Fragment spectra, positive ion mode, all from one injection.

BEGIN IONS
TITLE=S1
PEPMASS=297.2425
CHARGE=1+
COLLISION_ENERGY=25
81.071 30 C6H9+
85.102 28 C6H13+
95.086 37 C7H11+
123.117 15 C9H15+ loss of C9H18O3
243.211 23
261.222 19 C18H29O+ loss of 2 H2O
279.232 100 C18H31O2+ loss of H2O
297.242 21 precursor
END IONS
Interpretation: Ion formula C18H33O3+; adduct and structure open. (p = 1.00). RT = 192 s

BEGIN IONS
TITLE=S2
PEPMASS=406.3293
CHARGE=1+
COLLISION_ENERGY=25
77.086 10
175.059 11
202.233 15
360.325 95 C22H43NNaO+ loss of CH2O2
406.330 100 precursor
END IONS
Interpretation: Ion formula C23H45NNaO3+; adduct and structure open. (p = 0.92). RT = 193 s.
Possible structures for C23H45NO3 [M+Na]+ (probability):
  Serinolamide A, CCCCCCCCCCCCCC=CCCC(=O)N(C)C(CO)COC: 26%
  11-(dodecanoylamino)undecanoic acid, CCCCCCCCCCCC(=O)NCCCCCCCCCCC(=O)O: 3%
  something else: 71%

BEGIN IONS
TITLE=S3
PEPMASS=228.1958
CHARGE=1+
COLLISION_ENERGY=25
81.071 32 C6H9+ loss of C7H17NO2
83.086 53 C6H11+ loss of C7H15NO2
93.071 11 C7H9+ loss of C6H17NO2
95.086 88 C7H11+ loss of C6H15NO2
97.065 8 C6H9O+ loss of C7H17NO
97.102 35 C7H13+ loss of C6H13NO2
105.070 8 C8H9+ loss of C5H17NO2
109.102 62 C8H13+ loss of C5H13NO2
111.081 13 C7H11O+ loss of C6H15NO
119.086 15 C9H11+ loss of C4H15NO2
121.101 10 C9H13+ loss of C4H13NO2
133.101 22 C10H13+ loss of C3H13NO2
135.117 9 C10H15+ loss of C3H11NO2
137.096 13
147.117 11 C11H15+ loss of C2H11NO2
149.133 11 C11H17+ loss of C2H9NO2
151.148 15 C11H19+ loss of C2H7NO2
175.148 100 C13H19+ loss of 2 H2O + NH3
193.159 45 C13H21O+ loss of H2O + NH3
210.185 18 C13H24NO+ loss of H2O
211.169 16 C13H23O2+ loss of NH3
228.196 20 precursor
END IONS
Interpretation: Ion formula C13H26NO2+; adduct and structure open. (p = 1.00). RT = 194 s

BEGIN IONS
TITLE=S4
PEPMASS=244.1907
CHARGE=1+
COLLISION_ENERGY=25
81.071 39 C6H9+ loss of C7H17NO3
83.086 53 C6H11+ loss of C7H15NO3
93.070 7 C7H9+ loss of C6H17NO3
95.086 18 C7H11+ loss of C6H15NO3
97.066 8 C6H9O+ loss of C7H17NO2
97.102 64 C7H13+ loss of C6H13NO3
99.081 7 C6H11O+ loss of C7H15NO2
107.086 20 C8H11+ loss of C5H15NO3
109.102 10 C8H13+ loss of C5H13NO3
111.081 9 C7H11O+ loss of C6H15NO2
111.117 8 C8H15+ loss of C5H11NO3
121.101 15 C9H13+ loss of C4H13NO3
163.149 100 C12H19+ loss of CH7NO3
176.915 7
181.159 94 C12H21O+ loss of CH5NO2
184.014 6
186.913 9
198.185 16 C12H24NO+ loss of CH2O2
226.179 7
244.191 8 precursor
END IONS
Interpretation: Ion formula C13H26NO3+; adduct and structure open. (p = 1.00). RT = 194 s

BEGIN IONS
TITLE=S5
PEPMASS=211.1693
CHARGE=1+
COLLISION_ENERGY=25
80.949 18
81.071 56 C6H9+ loss of C7H14O2
83.086 37 C6H11+ loss of C7H12O2
85.879 12
93.070 40 C7H9+ loss of C6H14O2
95.086 100 C7H11+ loss of C6H12O2
97.065 16 C6H9O+ loss of C7H14O
97.102 31 C7H13+ loss of C6H10O2
105.070 16 C8H9+ loss of C5H14O2
109.102 68 C8H13+ loss of C5H10O2
119.086 35
123.081 16 C8H11O+ loss of C5H12O
133.102 32 C10H13+ loss of C3H10O2
135.117 13 C10H15+ loss of C3H8O2
147.117 21 C11H15+ loss of C2H8O2
149.133 20 C11H17+ loss of C2H6O2
151.148 22 C11H19+ loss of C2H4O2
175.148 81 C13H19+ loss of 2 H2O
193.159 36 C13H21O+ loss of H2O
211.170 26 precursor
END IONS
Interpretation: Ion formula C13H23O2+; adduct and structure open. (p = 1.00). RT = 196 s

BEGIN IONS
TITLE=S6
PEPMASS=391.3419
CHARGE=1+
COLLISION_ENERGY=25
75.045 100 C3H7O2+
85.102 45 C6H13+
131.070 34 C6H11O3+
149.024 54
212.265 26
319.877 24
358.117 29
END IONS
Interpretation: C22H47O5+; most likely C22H46O5 as [M+H]+. No structure assigned. Class: Glycerolipids. (p = 0.95). RT = 197 s.
Possible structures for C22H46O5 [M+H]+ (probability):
  CC(C)CCCC(C)CCCC(C)CCCOCC(O)COCC(O)CO: 22%
  3-(3-hexadecoxy-2-hydroxypropoxy)propane-1,2-diol, CCCCCCCCCCCCCCCCOCC(O)COCC(O)CO: 16%
  CCCCC(CC)COCC(O)COCC(O)COCC(CC)CCCC: 7%
  1-(2-hydroxy-3-octoxypropoxy)-3-octoxypropan-2-ol, CCCCCCCCOCC(O)COCC(O)COCCCCCCCC: 3%
  something else: 52%

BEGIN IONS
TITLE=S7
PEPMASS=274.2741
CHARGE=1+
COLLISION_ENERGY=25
202.962 2
215.873 2
256.264 4 C16H34NO+ loss of H2O
274.274 100 precursor
END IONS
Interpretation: Ion formula C16H36NO2+; adduct and structure open. (p = 0.92). RT = 209 s

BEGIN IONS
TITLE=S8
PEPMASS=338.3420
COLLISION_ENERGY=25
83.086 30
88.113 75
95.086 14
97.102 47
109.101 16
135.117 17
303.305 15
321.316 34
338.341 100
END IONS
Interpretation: No confident match or formula. RT = 214 s

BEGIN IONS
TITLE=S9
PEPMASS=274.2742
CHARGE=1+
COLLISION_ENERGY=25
102.092 2 C5H12NO+ loss of C11H24O
106.087 2 C4H12NO2+ loss of C12H24
243.738 2
274.274 100 precursor
END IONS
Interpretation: Ion formula C16H36NO2+; adduct and structure open. (p = 1.00). RT = 218 s.
Possible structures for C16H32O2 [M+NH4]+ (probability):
  Palmitic acid, CCCCCCCCCCCCCCCC(=O)O: 30%
  Methyl pentadecanoate, CCCCCCCCCCCCCCC(=O)OC: 7%
  something else: 63%

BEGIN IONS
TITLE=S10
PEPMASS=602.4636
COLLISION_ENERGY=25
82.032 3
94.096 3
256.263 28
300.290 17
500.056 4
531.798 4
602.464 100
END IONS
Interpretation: Unassigned. RT = 229 s

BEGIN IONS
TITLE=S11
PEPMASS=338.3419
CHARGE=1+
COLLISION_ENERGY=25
81.071 11 C6H9+
83.086 22 C6H11+
88.113 17 C5H14N+
95.086 23 C7H11+
97.102 25 C7H13+
100.076 10 C5H10NO+
111.117 17 C8H15+
114.092 13 C6H12NO+
121.101 12 C9H13+
121.119 10
123.117 12 C9H15+
128.107 12 C7H14NO+
135.117 14 C10H15+
211.175 9
250.944 11
303.305 30 C22H39+ loss of H2O + NH3
321.314 25
338.342 100 precursor
END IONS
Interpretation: Lipid FA 22:1 amide (C22H43NO, [M+H]+); chains and positions are not fixed. (p = 0.93). RT = 243 s

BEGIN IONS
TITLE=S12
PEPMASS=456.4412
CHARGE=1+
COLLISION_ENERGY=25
135.973 2
200.201 58 C12H26NO+
259.298 2
283.263 44 C18H35O2+ loss of C10H23NO
418.679 3
456.442 100 precursor
END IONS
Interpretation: Ion formula C28H58NO3+; adduct and structure open. Class: Fatty Acyls. (p = 0.95). RT = 262 s.
Possible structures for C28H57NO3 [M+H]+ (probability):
  6-(6-hydroxyhexylamino)hexyl 2-hexyldecanoate, CCCCCCCCC(CCCCCC)C(=O)OCCCCCCNCCCCCCO: 6%
  CCCCCCC(C)(C(=O)OCCCCCCN(CC)CCCCO)C(C)CCCCC: 5%
  8-(4-hydroxybutylamino)octyl 2-hexyldecanoate, CCCCCCCCC(CCCCCC)C(=O)OCCCCCCCCNCCCCO: 4%
  7-(5-hydroxypentylamino)heptyl 2-hexyldecanoate, CCCCCCCCC(CCCCCC)C(=O)OCCCCCCCNCCCCCO: 4%
  6-[ethyl(4-hydroxybutyl)amino]hexyl 2-hexyldecanoate, CCCCCCCCC(CCCCCC)C(=O)OCCCCCCN(CC)CCCCO: 4%
  something else: 77%

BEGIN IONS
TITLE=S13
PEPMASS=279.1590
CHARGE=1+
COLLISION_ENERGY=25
80.949 73
81.070 20 C6H9+ loss of C10H14O4
95.086 18 C7H11+ loss of C9H12O4
107.086 17 C8H11+ loss of C8H12O4
109.102 16 C8H13+ loss of C8H10O4
121.102 21 C9H13+ loss of C7H10O4
141.127 13 C9H17O+ loss of C7H6O3
149.023 100 C8H5O3+ loss of C8H18O
149.096 13 C10H13O+ loss of C6H10O3
243.211 15
261.224 15
276.301 11
END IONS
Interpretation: Ion formula C16H23O4+; adduct and structure open. (p = 0.95). RT = 265 s.
Possible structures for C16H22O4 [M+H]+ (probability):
  Dibutyl phthalate, CCCCOC(=O)c1ccccc1C(=O)OCCCC: 13%
  Diisobutyl phthalate, CC(C)COC(=O)c1ccccc1C(=O)OCC(C)C: 5%
  Octyl hydrogen phthalate, CCCCCCCCOC(=O)c1ccccc1C(=O)O: 5%
  something else: 77%

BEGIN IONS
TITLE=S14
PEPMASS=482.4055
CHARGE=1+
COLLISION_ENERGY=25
89.060 90
111.088 47
133.086 100
148.062 33
154.978 37
169.105 32
283.176 50 C12H27O7+ loss of C13H29N
END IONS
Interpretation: C25H56NO7+; most likely C25H52O7 as [M+NH4]+. No structure assigned. (p = 0.94). RT = 266 s.
Possible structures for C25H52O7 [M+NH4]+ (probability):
  CCCCCCCCCCCCCOCCOCCOCCOCCOCCOCCO: 30%
  CCCCCCCCCCCC(C)OCCOCCOCCOCCOCCOCCO (in silico): 4%
  CC(C)CCCCCCCCCCOCCOCCOCCOCCOCCOCCO: 3%
  something else: 63%

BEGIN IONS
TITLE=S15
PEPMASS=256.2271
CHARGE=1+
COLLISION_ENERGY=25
81.070 100 C6H9+ loss of C9H21NO2
83.086 51 C6H11+ loss of C9H19NO2
95.086 87 C7H11+ loss of C8H19NO2
97.101 75 C7H13+ loss of C8H17NO2
109.102 75 C8H13+ loss of C7H17NO2
203.180 89 C15H23+ loss of 2 H2O + NH3
END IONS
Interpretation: Ion formula C15H30NO2+; adduct and structure open. (p = 1.00). RT = 269 s

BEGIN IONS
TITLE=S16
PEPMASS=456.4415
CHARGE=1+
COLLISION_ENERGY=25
200.201 54 C12H26NO+
283.263 41
456.441 100 precursor
END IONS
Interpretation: Ion formula C28H58NO3+; adduct and structure open. (p = 0.98). RT = 276 s

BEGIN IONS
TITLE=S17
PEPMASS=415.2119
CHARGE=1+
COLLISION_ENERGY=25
97.878 2
119.086 100 C9H11+
283.836 2
388.275 2
410.495 2
END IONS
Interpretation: Ion formula C24H31O6+; adduct and structure open. (p = 0.92). RT = 278 s.
Possible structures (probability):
  Schizandrin, COc1cc2c(c(OC)c1OC)-c1c(cc(OC)c(OC)c1OC)CC(C)(O)C(C)C2 as [M+H-H2O]+: 30%
  Dimethyldibenzylidene sorbitol, Cc1ccc(C2OC3COC(c4ccc(C)c(C)c4)OC3C(C(O)CO)O2)cc1C as [M+H]+: 9%
  CCc1ccc(C2OC3COC(c4ccc(CC)cc4)OC3C(C(O)CO)O2)cc1 as [M+H]+: 4%
  something else: 57%

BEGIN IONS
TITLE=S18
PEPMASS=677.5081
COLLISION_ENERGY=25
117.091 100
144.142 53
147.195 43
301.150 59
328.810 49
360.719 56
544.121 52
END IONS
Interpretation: No annotation. RT = 283 s

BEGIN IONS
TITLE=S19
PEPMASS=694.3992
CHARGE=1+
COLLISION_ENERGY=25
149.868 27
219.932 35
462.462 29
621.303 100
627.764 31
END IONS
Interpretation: Unknown. RT = 285 s

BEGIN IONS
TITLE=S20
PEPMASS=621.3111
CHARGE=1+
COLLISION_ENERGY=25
147.943 4
151.163 4
155.024 4
159.080 5 C11H11O+
171.075 4
193.042 5
215.143 15 C15H19O+
223.052 50 C11H12O3P+
241.063 7 C11H14O4P+
243.174 8
271.206 29
279.114 37 C8H25O6P2+
297.126 7 C15H22O4P+
335.176 27 C12H33O6P2+
397.062 5 C17H19O7P2+
433.154 10
453.123 41
509.186 100 C25H35O7P2+ loss of C8H16
565.247 18
621.310 53 precursor
END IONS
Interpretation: C33H51O7P2+; most likely C33H50O7P2 as [M+H]+. No structure assigned. (p = 0.95). RT = 297 s.
Possible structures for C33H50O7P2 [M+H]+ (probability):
  CC(C)(C)c1ccc(OP2OCC3(CO2)COP(=O)(Oc2ccc(C(C)(C)C)cc2C(C)(C)C)OC3)c(C(C)(C)C)c1: 30%
  CC(C)(C)c1ccc(OP2(=O)OCC3(CO2)COP(=O)(c2ccc(C(C)(C)C)cc2C(C)(C)C)OC3)c(C(C)(C)C)c1 (in silico): 4%
  something else: 66%

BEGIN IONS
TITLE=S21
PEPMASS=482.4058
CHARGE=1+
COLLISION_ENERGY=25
75.087 29
75.891 29
89.060 100
133.086 83
283.175 45 C12H27O7+ loss of C13H29N
449.116 39
END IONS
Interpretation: C25H56NO7+; most likely C25H52O7 as [M+NH4]+. No structure assigned. Class: Organooxygen compounds. (p = 0.95). RT = 301 s.
Possible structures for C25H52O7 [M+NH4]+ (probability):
  CCCCCCCCCCCCCOCCOCCOCCOCCOCCOCCO: 30%
  CCCCCCCCCCCC(C)OCCOCCOCCOCCOCCOCCO (in silico): 4%
  CC(C)CCCCCCCCCCOCCOCCOCCOCCOCCOCCO: 3%
  something else: 63%

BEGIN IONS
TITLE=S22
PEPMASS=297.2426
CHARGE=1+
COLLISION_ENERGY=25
81.071 20 C6H9+
83.086 16 C6H11+
95.086 30 C7H11+
109.102 26 C8H13+ loss of C10H20O3
121.101 12 C9H13+ loss of C9H20O3
135.082 14 C9H11O+ loss of C9H22O2
135.118 18 C10H15+ loss of C8H18O3
141.127 19
155.143 17 C10H19O+ loss of C8H14O2
167.188 14
169.159 15 C11H21O+ loss of C7H12O2
169.838 13
235.275 15
243.211 20 C18H27+ loss of 3 H2O
261.221 23
279.232 100 C18H31O2+ loss of H2O
END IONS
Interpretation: Ion formula C18H33O3+; adduct and structure open. (p = 1.00). RT = 304 s

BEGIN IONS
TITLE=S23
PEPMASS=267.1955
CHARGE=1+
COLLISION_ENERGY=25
81.070 35 C6H9+ loss of C10H18O3
109.102 38 C8H13+ loss of C8H14O3
249.184 36
267.196 100 precursor
END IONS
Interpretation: Ion formula C16H27O3+; adduct and structure open. (p = 0.93). RT = 306 s.
Possible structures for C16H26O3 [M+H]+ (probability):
  CC12OC3(CCCCC3)C(C)(OC13CCCCC3)O2: 12%
  CC(CO)C1CCC(C)C2CCC3(C)C=CC12OO3: 9%
  CC1(C)CCCC(C2(O)CCC3C(=O)OCC3C2)C1: 9%
  something else: 70%

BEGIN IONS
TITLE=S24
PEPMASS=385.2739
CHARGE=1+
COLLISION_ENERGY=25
76.917 24
79.055 62 C6H7+
81.071 93 C6H9+
86.882 26
91.055 76 C7H7+
93.070 81 C7H9+
95.086 45 C7H11+
105.070 36 C8H9+
107.086 50 C8H11+
117.070 30 C9H9+
119.086 56 C9H11+
131.085 36 C10H11+
133.102 31 C10H13+
171.116 28
171.132 27
184.150 24
198.929 27
202.164 27
385.276 100 precursor
END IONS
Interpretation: Ion formula C25H37O3+; adduct and structure open. May be an in-source fragment. (p = 0.98). RT = 318 s

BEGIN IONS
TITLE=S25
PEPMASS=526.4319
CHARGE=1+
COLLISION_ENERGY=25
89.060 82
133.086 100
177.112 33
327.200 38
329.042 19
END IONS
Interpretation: C27H60NO8+; most likely C27H56O8 as [M+NH4]+. No structure assigned. Class: Organooxygen compounds. (p = 0.98). RT = 320 s.
Possible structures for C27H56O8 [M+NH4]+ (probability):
  CCCCCCCCCCCCCOCCOCCOCCOCCOCCOCCOCCO: 19%
  CCCCCCCCCCCC(C)OCCOCCOCCOCCOCCOCCOCCO (in silico): 10%
  something else: 71%

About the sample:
MS platform: Thermo Q Exactive Orbitrap
This injection: run type: pooled QC; method: positive ion mode; material: Renal cancer cells (RCC4); sample source: Renal cancer cells (RCC4) Factor Value[Ion; chromatography: Reversed phase; ACQUITY UPLC CSH C18 (150 x 2.1mm,1.7um)
Title: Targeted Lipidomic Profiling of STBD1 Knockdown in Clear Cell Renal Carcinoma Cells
